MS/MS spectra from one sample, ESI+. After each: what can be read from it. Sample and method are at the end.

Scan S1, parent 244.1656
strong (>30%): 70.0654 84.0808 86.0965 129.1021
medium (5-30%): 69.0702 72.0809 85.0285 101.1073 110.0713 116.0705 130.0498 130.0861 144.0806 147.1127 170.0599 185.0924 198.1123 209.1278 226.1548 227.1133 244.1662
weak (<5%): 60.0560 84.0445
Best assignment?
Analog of isoleucyl-lysine (CCC(C)C(N)C(=O)NC(CCCCN)C(=O)O); mass difference -16.0313, -CH4. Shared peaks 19, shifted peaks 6. Formula C11H21N3O3, [M+H]+. The formula is firmer than the structure. Elutes at 56 s.
Assigned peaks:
69.0702 C5H9+
70.0654 C4H8N+
72.0809 C4H10N+
84.0445 C4H6NO+
84.0808 C5H10N+
86.0965 C5H12N+
101.1073 C5H13N2+
116.0705 C5H10NO2+
129.1021 C6H13N2O+
130.0498 C5H8NO3+
130.0861 C6H12NO2+
144.0806 C10H10N+
147.1127 C6H15N2O2+ (loss of C5H7NO)
198.1123 C10H16NO3+ (loss of CH6N2)
226.1548 C11H20N3O2+ (loss of H2O)
244.1662 C11H22N3O3+ precursor

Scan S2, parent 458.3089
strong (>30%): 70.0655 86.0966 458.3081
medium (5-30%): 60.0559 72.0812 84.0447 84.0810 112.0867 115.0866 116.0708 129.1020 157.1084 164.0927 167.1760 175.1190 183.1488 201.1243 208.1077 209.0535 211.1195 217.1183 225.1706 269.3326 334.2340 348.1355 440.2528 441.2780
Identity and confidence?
Ion C20H40N7O5+, likely [M+H]+ of C20H39N7O5; structure open. Class: Polypeptides. Elutes at 57 s.
Assigned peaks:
70.0655 C4H8N+
72.0812 C4H10N+
84.0447 C4H6NO+
84.0810 C5H10N+
86.0966 C5H12N+
112.0867 C5H10N3+
115.0866 C5H11N2O+
116.0708 C5H10NO2+
129.1020 C6H13N2O+
157.1084 C6H13N4O+
175.1190 C6H15N4O2+
183.1488 C10H19N2O+
201.1243 C9H17N2O3+
208.1077 C10H14N3O2+
211.1195 C9H15N4O2+
217.1183 C9H17N2O4+
225.1706 C11H21N4O+
334.2340 C15H32N3O5+
458.3081 C20H40N7O5+ precursor

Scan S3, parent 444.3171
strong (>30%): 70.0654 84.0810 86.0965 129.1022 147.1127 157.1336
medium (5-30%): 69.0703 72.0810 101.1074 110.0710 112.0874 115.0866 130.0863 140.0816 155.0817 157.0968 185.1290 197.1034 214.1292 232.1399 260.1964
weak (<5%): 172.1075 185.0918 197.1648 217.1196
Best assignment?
Ion C21H42N5O5+, likely [M+H]+ of C21H41N5O5; structure open. Class: Polypeptides. Elutes at 57 s.
Assigned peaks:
69.0703 C5H9+
70.0654 C4H8N+
72.0810 C4H10N+
84.0810 C5H10N+
86.0965 C5H12N+
101.1074 C5H13N2+
110.0710 C5H8N3+
112.0874 C5H10N3+
115.0866 C5H11N2O+
129.1022 C6H13N2O+
130.0863 C6H12NO2+
140.0816 C6H10N3O+
147.1127 C6H15N2O2+
155.0817 C7H11N2O2+
157.0968 C7H13N2O2+
157.1336 C8H17N2O+
172.1075 C7H14N3O2+
185.0918 C8H13N2O3+
185.1290 C9H17N2O2+
197.1034 C8H13N4O2+
197.1648 C11H21N2O+
214.1292 C8H16N5O2+
232.1399 C8H18N5O3+
260.1964 C12H26N3O3+

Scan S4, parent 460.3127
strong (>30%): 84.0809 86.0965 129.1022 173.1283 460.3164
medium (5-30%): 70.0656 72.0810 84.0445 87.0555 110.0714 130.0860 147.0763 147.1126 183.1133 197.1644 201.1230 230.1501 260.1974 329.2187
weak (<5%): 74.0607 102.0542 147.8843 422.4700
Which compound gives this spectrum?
Ion C21H42N5O6+, likely [M+H]+ of C21H41N5O6; structure open. Class: Polypeptides. Elutes at 57 s.
Assigned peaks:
70.0656 C4H8N+
72.0810 C4H10N+
74.0607 C3H8NO+
84.0445 C4H6NO+
84.0809 C5H10N+
86.0965 C5H12N+
87.0555 C3H7N2O+
102.0542 C4H8NO2+
110.0714 C5H8N3+
129.1022 C6H13N2O+
130.0860 C6H12NO2+
147.0763 C5H11N2O3+
147.1126 C6H15N2O2+
173.1283 C8H17N2O2+
183.1133 C9H15N2O2+
197.1644 C11H21N2O+
201.1230 C9H17N2O3+
230.1501 C10H20N3O3+
260.1974 C12H26N3O3+
329.2187 C15H29N4O4+
460.3164 C21H42N5O6+ precursor

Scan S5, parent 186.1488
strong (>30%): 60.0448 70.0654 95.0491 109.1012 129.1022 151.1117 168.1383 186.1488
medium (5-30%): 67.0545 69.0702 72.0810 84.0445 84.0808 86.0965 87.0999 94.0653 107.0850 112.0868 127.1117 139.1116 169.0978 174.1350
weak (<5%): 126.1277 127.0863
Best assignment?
The ion is C10H20NO2+. Elutes at 58 s.
Assigned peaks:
60.0448 C2H6NO+
67.0545 C5H7+
69.0702 C5H9+
70.0654 C4H8N+
72.0810 C4H10N+
84.0445 C4H6NO+
84.0808 C5H10N+
86.0965 C5H12N+
94.0653 C6H8N+ (loss of C4H12O2)
95.0491 C6H7O+ (loss of C4H13NO)
107.0850 C8H11+ (loss of C2H9NO2)
109.1012 C8H13+ (loss of C2H7NO2)
126.1277 C8H16N+ (loss of C2H4O2)
127.1117 C8H15O+ (loss of C2H5NO)
139.1116 C9H15O+ (loss of CH5NO)
151.1117 C10H15O+ (loss of H2O + NH3)
168.1383 C10H18NO+ (loss of H2O)
186.1488 C10H20NO2+ precursor

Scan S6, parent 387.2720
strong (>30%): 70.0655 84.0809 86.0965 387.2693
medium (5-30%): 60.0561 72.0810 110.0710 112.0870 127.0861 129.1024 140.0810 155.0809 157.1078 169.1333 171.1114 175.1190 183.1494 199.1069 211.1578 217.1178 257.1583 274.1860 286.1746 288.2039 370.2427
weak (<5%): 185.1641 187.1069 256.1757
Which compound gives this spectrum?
Ion C17H35N6O4+, likely [M+H]+ of C17H34N6O4; structure open. Class: Polypeptides. Elutes at 59 s.
Assigned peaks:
70.0655 C4H8N+
72.0810 C4H10N+
84.0809 C5H10N+
86.0965 C5H12N+
110.0710 C5H8N3+
112.0870 C5H10N3+
127.0861 C6H11N2O+
129.1024 C6H13N2O+
140.0810 C6H10N3O+
155.0809 C7H11N2O2+
157.1078 C6H13N4O+
169.1333 C9H17N2O+
175.1190 C6H15N4O2+
183.1494 C10H19N2O+
185.1641 C10H21N2O+
187.1069 C8H15N2O3+
199.1069 C9H15N2O3+
217.1178 C9H17N2O4+
256.1757 C11H22N5O2+
288.2039 C12H26N5O3+ (loss of C5H9NO)
387.2693 C17H35N6O4+ precursor

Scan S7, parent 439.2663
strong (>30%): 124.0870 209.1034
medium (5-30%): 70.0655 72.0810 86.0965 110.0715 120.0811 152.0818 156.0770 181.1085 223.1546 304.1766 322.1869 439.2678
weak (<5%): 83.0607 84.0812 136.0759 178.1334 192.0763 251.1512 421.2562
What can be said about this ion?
Ion C20H35N6O5+, likely [M+H]+ of C20H34N6O5; structure open. Class: Polypeptides. Elutes at 60 s.
Assigned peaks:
70.0655 C4H8N+
72.0810 C4H10N+
83.0607 C4H7N2+
84.0812 C5H10N+
86.0965 C5H12N+
110.0715 C5H8N3+
120.0811 C8H10N+
124.0870 C6H10N3+
136.0759 C8H10NO+
152.0818 C7H10N3O+
156.0770 C6H10N3O2+
178.1334 C10H16N3+
181.1085 C8H13N4O+
192.0763 C9H10N3O2+
209.1034 C9H13N4O2+
304.1766 C15H22N5O2+
322.1869 C15H24N5O3+
421.2562 C20H33N6O4+ (loss of H2O)
439.2678 C20H35N6O5+ precursor

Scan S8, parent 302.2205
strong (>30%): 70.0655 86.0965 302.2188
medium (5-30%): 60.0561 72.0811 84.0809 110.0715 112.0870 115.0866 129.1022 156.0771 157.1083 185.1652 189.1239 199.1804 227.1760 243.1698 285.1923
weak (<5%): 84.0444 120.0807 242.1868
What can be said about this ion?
Ion C13H28N5O3+, likely [M+H]+ of C13H27N5O3; structure open. Class: Carboxylic acids and derivatives. Elutes at 60 s.
Assigned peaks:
70.0655 C4H8N+
72.0811 C4H10N+
84.0444 C4H6NO+
84.0809 C5H10N+
86.0965 C5H12N+
110.0715 C5H8N3+
112.0870 C5H10N3+
115.0866 C5H11N2O+
120.0807 C8H10N+
129.1022 C6H13N2O+
156.0771 C6H10N3O2+
157.1083 C6H13N4O+
185.1652 C10H21N2O+
189.1239 C8H17N2O3+
199.1804 C11H23N2O+
227.1760 C12H23N2O2+ (loss of CH5N3O)
242.1868 C12H24N3O2+ (loss of CH4N2O)
243.1698 C12H23N2O3+ (loss of CH5N3)
285.1923 C13H25N4O3+ (loss of NH3)
302.2188 C13H28N5O3+ precursor

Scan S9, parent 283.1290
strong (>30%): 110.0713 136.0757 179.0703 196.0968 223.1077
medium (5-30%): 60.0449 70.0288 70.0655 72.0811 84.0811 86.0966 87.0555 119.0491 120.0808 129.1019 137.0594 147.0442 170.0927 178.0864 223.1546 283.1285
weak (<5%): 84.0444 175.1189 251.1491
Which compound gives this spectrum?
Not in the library, but it fragments like Ser-Tyr (NC(CO)C(=O)NC(Cc1ccc(O)cc1)C(=O)O) offset by +14.0157 = +CH2. (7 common, 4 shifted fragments) So [M+H]+ of C13H18N2O5. The link is tentative. Elutes at 64 s.
Assigned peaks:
60.0449 C2H6NO+
87.0555 C3H7N2O+
119.0491 C8H7O+
136.0757 C8H10NO+
137.0594 C8H9O2+
147.0442 C9H7O2+
178.0864 C10H12NO2+
179.0703 C10H11O3+
196.0968 C10H14NO3+ (loss of C3H5NO2)
223.1077 C11H15N2O3+ (loss of C2H4O2)
283.1285 C13H19N2O5+ precursor

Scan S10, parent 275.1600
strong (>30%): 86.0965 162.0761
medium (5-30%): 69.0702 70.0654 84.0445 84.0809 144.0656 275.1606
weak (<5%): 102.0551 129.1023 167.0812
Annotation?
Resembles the [M+H]+ spectrum of Leu-Glu (CC(C)CC(N)C(=O)NC(CCC(=O)O)C(=O)O, m/z 261.1445); the precursor differs by +CH2. 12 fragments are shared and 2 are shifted. Formula C12H22N2O5, [M+H]+. Likely change: one more CH2 (methylated form or homolog). The scaffold is a hypothesis. Elutes at 65 s.
Assigned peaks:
69.0702 C5H9+
70.0654 C4H8N+
84.0445 C4H6NO+
84.0809 C5H10N+
86.0965 C5H12N+
102.0551 C4H8NO2+
129.1023 C6H13N2O+
144.0656 C6H10NO3+
162.0761 C6H12NO4+
275.1606 C12H23N2O5+ precursor

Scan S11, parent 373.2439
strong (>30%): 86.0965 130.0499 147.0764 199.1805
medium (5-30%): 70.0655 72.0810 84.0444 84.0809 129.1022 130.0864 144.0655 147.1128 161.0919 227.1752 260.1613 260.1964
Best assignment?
Ion C17H33N4O5+, likely [M+H]+ of C17H32N4O5; structure open. Elutes at 66 s.
Assigned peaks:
70.0655 C4H8N+
72.0810 C4H10N+
84.0444 C4H6NO+
84.0809 C5H10N+
86.0965 C5H12N+
129.1022 C6H13N2O+
130.0499 C5H8NO3+
130.0864 C6H12NO2+
144.0655 C6H10NO3+
147.0764 C5H11N2O3+
147.1128 C6H15N2O2+
161.0919 C6H13N2O3+
199.1805 C11H23N2O+
227.1752 C12H23N2O2+
260.1613 C11H22N3O4+
260.1964 C12H26N3O3+

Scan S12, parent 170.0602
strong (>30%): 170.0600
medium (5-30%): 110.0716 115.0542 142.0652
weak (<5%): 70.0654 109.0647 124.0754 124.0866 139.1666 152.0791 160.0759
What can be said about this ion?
The ion is C11H8NO+. May be an in-source fragment. Elutes at 71 s.
Assigned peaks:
115.0542 C9H7+ (loss of C2HNO)
142.0652 C10H8N+ (loss of CO)
170.0600 C11H8NO+ precursor

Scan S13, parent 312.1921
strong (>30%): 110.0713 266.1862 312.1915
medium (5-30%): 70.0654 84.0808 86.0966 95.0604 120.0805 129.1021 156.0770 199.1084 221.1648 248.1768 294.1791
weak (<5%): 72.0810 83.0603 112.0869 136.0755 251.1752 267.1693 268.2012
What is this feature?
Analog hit: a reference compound | CCCCCCCCC(=O)NC(Cc1c[nH]cn1)C(=O)O | [M+H]+ | delta +15.9949 | +O. 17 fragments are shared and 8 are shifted. That gives C15H25N3O4 ([M+H]+). Likely change: an extra oxygen (hydroxylated or oxidized form). The scaffold is a hypothesis. Elutes at 72 s.
Assigned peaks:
70.0654 C4H8N+
72.0810 C4H10N+
83.0603 C4H7N2+
84.0808 C5H10N+
86.0966 C5H12N+
95.0604 C5H7N2+
110.0713 C5H8N3+
112.0869 C5H10N3+
120.0805 C8H10N+
129.1021 C6H13N2O+
136.0755 C8H10NO+
156.0770 C6H10N3O2+
248.1768 C14H22N3O+ (loss of CH2O2 + H2O)
251.1752 C14H23N2O2+ (loss of CH3NO2)
266.1862 C14H24N3O2+ (loss of CH2O2)
267.1693 C14H23N2O3+ (loss of CH3NO)
268.2012 C14H26N3O2+ (loss of CO2)
312.1915 C15H26N3O4+ precursor

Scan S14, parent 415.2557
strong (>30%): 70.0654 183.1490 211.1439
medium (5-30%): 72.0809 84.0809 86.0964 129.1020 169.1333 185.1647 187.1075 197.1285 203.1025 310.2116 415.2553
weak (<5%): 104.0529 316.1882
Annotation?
Ion C19H35N4O6+, likely [M+H]+ of C19H34N4O6; structure open. Class: Polypeptides. Elutes at 72 s.
Ranked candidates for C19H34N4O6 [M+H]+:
CCC(C)C(NC(=O)C1CCCN1)C(=O)NC(C(=O)NC(CO)C(=O)O)C(C)C (in silico), p=0.12
CC(C)CC(NC(=O)C1CCCN1)C(=O)NC(C(=O)NC(CO)C(=O)O)C(C)C (in silico), p=0.05
not listed, p=0.83
Assigned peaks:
70.0654 C4H8N+
72.0809 C4H10N+
84.0809 C5H10N+
86.0964 C5H12N+
129.1020 C6H13N2O+
169.1333 C9H17N2O+
183.1490 C10H19N2O+
185.1647 C10H21N2O+
187.1075 C8H15N2O3+
197.1285 C10H17N2O2+
203.1025 C8H15N2O4+
211.1439 C11H19N2O2+
310.2116 C16H28N3O3+
415.2553 C19H35N4O6+ precursor

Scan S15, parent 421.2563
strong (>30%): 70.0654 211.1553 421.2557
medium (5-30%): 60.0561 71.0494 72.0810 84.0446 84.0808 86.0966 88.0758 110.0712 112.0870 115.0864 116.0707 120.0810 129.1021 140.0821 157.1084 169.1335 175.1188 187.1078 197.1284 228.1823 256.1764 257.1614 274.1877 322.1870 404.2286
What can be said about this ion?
Ion C20H33N6O4+, likely [M+H]+ of C20H32N6O4; structure open. Class: Polypeptides. Elutes at 72 s.
Ranked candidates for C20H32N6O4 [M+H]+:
Arg-Val-Phe, CC(C)C(NC(=O)C(N)CCCN=C(N)N)C(=O)NC(Cc1ccccc1)C(=O)O, p=0.49
not listed, p=0.51
Assigned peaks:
70.0654 C4H8N+
71.0494 C4H7O+
72.0810 C4H10N+
84.0446 C4H6NO+
84.0808 C5H10N+
86.0966 C5H12N+
88.0758 C4H10NO+
110.0712 C5H8N3+
112.0870 C5H10N3+
115.0864 C5H11N2O+
116.0707 C5H10NO2+
120.0810 C8H10N+
129.1021 C6H13N2O+
140.0821 C6H10N3O+
157.1084 C6H13N4O+
169.1335 C9H17N2O+
175.1188 C6H15N4O2+
187.1078 C8H15N2O3+
197.1284 C10H17N2O2+
211.1553 C10H19N4O+
228.1823 C10H22N5O+
256.1764 C11H22N5O2+
257.1614 C11H21N4O3+
274.1877 C11H24N5O3+
322.1870 C15H24N5O3+ (loss of C5H9NO)
404.2286 C20H30N5O4+ (loss of NH3)
421.2557 C20H33N6O4+ precursor

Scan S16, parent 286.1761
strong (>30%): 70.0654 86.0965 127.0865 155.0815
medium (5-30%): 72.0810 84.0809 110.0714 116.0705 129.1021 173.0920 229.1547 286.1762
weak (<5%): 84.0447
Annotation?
Ion C13H24N3O4+, likely [M+H]+ of C13H23N3O4; structure open. Elutes at 73 s.
Ranked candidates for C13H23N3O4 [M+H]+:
Gly-Pro-Ile, CCC(C)C(NC(=O)C1CCCN1C(=O)CN)C(=O)O, p=0.16
Gly-Pro-Leu, CC(C)CC(NC(=O)C1CCCN1C(=O)CN)C(=O)O, p=0.10
not listed, p=0.74
Assigned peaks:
70.0654 C4H8N+
72.0810 C4H10N+
84.0447 C4H6NO+
84.0809 C5H10N+
86.0965 C5H12N+
110.0714 C5H8N3+
116.0705 C5H10NO2+
127.0865 C6H11N2O+
129.1021 C6H13N2O+
155.0815 C7H11N2O2+
173.0920 C7H13N2O3+
229.1547 C11H21N2O3+ (loss of C2H3NO)
286.1762 C13H24N3O4+ precursor

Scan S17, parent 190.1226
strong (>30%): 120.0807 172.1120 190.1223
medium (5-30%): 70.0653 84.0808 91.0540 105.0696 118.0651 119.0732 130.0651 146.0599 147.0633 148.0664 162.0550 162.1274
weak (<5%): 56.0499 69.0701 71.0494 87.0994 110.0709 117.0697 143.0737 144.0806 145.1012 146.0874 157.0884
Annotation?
The ion is C12H16NO+. May be an in-source fragment. Elutes at 73 s.
Assigned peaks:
56.0499 C3H6N+
69.0701 C5H9+
70.0653 C4H8N+
71.0494 C4H7O+
84.0808 C5H10N+
91.0540 C7H7+ (loss of C5H9NO)
105.0696 C8H9+ (loss of C4H7NO)
117.0697 C9H9+ (loss of C3H7NO)
118.0651 C8H8N+ (loss of C4H8O)
119.0732 C8H9N+•
120.0807 C8H10N+ (loss of C4H6O)
130.0651 C9H8N+ (loss of C3H8O)
144.0806 C10H10N+ (loss of C2H6O)
145.1012 C11H13+ (loss of CH3NO)
146.0599 C9H8NO+ (loss of C3H8)
162.1274 C11H16N+ (loss of CO)
172.1120 C12H14N+ (loss of H2O)
190.1223 C12H16NO+ precursor

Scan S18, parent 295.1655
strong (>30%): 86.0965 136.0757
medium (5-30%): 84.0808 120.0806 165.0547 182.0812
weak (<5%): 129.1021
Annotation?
[M+H]+ of C15H22N2O4: H-Leu-Tyr-OH, CC(C)CC(N)C(=O)NC(Cc1ccc(O)cc1)C(=O)O, or an isomer much like it. Class: Carboxylic acids and derivatives. Elutes at 76 s.
Ranked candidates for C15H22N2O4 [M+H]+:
H-Leu-Tyr-OH, CC(C)CC(N)C(=O)NC(Cc1ccc(O)cc1)C(=O)O, p=0.46
Ile-Tyr, CCC(C)C(N)C(=O)NC(Cc1ccc(O)cc1)C(=O)O, p=0.07
not listed, p=0.47
Assigned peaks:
84.0808 C5H10N+
86.0965 C5H12N+
120.0806 C8H10N+
129.1021 C6H13N2O+
136.0757 C8H10NO+
165.0547 C9H9O3+
182.0812 C9H12NO3+

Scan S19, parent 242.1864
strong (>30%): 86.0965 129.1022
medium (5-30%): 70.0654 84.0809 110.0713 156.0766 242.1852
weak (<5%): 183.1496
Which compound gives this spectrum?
The ion is C12H24N3O2+. Class: Carboxylic acids and derivatives. Elutes at 77 s.
Ranked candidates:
isoleucyl-lysine, CCC(C)C(N)C(=O)NC(CCCCN)C(=O)O as [M+H-H2O]+, p=0.06
3-(4-aminobutyl)-6-(2-methylpropyl)piperazine-2,5-dione, CC(C)CC1NC(=O)C(CCCCN)NC1=O as [M+H]+, p=0.06
not listed, p=0.88
Assigned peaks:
70.0654 C4H8N+
84.0809 C5H10N+
86.0965 C5H12N+
110.0713 C5H8N3+
129.1022 C6H13N2O+
156.0766 C6H10N3O2+ (loss of C6H14)
183.1496 C10H19N2O+ (loss of C2H5NO)
242.1852 C12H24N3O2+ precursor

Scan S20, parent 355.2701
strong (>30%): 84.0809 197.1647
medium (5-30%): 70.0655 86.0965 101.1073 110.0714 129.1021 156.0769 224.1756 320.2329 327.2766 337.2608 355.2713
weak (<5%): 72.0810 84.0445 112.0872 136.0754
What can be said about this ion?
Ion C18H35N4O3+, likely [M+H]+ of C18H34N4O3; structure open. Elutes at 77 s.
Assigned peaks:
70.0655 C4H8N+
72.0810 C4H10N+
84.0445 C4H6NO+
84.0809 C5H10N+
86.0965 C5H12N+
101.1073 C5H13N2+
110.0714 C5H8N3+
112.0872 C5H10N3+
129.1021 C6H13N2O+
136.0754 C8H10NO+
156.0769 C6H10N3O2+
197.1647 C11H21N2O+
224.1756 C12H22N3O+
320.2329 C18H30N3O2+ (loss of H2O + NH3)
327.2766 C17H35N4O2+ (loss of CO)
337.2608 C18H33N4O2+ (loss of H2O)
355.2713 C18H35N4O3+ precursor

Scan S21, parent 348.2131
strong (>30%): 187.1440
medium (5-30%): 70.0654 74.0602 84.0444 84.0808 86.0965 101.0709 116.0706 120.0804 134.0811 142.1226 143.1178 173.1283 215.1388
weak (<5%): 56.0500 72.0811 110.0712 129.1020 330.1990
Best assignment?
Ion C15H30N3O6+, likely [M+H]+ of C15H29N3O6; structure open. Elutes at 78 s.
Assigned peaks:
56.0500 C3H6N+
70.0654 C4H8N+
72.0811 C4H10N+
74.0602 C3H8NO+
84.0444 C4H6NO+
84.0808 C5H10N+
86.0965 C5H12N+
101.0709 C4H9N2O+
110.0712 C5H8N3+
116.0706 C5H10NO2+
120.0804 C8H10N+
129.1020 C6H13N2O+
134.0811 C5H12NO3+
142.1226 C8H16NO+
143.1178 C7H15N2O+
173.1283 C8H17N2O2+
187.1440 C9H19N2O2+
215.1388 C10H19N2O3+

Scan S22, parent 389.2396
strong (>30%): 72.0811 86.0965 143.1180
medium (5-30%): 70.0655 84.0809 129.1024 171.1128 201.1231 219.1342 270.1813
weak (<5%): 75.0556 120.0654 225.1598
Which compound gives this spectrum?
Ion C17H33N4O6+, likely [M+H]+ of C17H32N4O6; structure open. Class: Polypeptides. Elutes at 79 s.
Ranked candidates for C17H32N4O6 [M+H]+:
CCC(C)C(NC(=O)CN)C(=O)NC(C(=O)NC(C(=O)O)C(C)O)C(C)C (in silico), p=0.13
not listed, p=0.87
Assigned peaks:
70.0655 C4H8N+
72.0811 C4H10N+
75.0556 C2H7N2O+
84.0809 C5H10N+
86.0965 C5H12N+
120.0654 C4H10NO3+
129.1024 C6H13N2O+
143.1180 C7H15N2O+
171.1128 C8H15N2O2+
201.1231 C9H17N2O3+
219.1342 C9H19N2O4+
225.1598 C12H21N2O2+
270.1813 C13H24N3O3+

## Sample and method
Source given for the study: environmental samples
Acquired on: Q Exactive
Method: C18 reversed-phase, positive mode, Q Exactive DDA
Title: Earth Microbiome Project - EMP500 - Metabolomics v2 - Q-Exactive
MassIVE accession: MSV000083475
